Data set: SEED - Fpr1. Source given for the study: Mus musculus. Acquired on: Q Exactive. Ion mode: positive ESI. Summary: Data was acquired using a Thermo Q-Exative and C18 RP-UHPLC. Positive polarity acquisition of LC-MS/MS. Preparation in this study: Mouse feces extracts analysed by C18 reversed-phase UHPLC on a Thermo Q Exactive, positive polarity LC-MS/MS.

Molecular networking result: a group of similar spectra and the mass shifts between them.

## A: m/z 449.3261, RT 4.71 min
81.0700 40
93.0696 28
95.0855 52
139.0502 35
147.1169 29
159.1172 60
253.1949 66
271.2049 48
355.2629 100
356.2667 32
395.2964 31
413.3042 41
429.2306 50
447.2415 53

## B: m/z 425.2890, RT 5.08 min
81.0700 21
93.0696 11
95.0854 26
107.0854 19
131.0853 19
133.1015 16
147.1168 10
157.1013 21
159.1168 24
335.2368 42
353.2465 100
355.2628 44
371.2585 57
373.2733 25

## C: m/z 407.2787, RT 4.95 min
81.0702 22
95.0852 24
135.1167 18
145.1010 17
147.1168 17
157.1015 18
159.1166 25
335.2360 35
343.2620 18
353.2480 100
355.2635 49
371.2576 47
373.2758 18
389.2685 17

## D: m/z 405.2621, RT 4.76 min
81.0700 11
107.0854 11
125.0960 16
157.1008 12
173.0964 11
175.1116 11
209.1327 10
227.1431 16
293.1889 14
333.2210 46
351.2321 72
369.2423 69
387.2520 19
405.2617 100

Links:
C to B: +18.0102, +H2O
D to C: +2.0166, +H2
C to A: +42.0474, +C3H6

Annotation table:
C: Level 3: C24H38O5 | [M+H]+ | CC(CCC(=O)O)C1CCC2C3C(=O)C(O)C4CC(O)CCC4(C)C3CCC12C or isomer
B: Main product ions: 371.2585 C24H35O3+, 353.2465 C24H33O2+, 335.2368 C24H31O+, 159.1168 C12H15+, 95.0854 C7H11+, 81.0700 C6H9+. The ion is C24H41O6+. Likely class: Steroids and steroid derivatives. (p = 0.99)
D: Peaks explained: 387.2520 C24H35O4+, 369.2423 C24H33O3+, 351.2321 C24H31O2+, 333.2210 C24H29O+. Likely formula C24H36O5 ([M+H]+, ion C24H37O5+). (p = 0.81)
A: The ion is C27H45O5+. Likely class: Steroids and steroid derivatives.
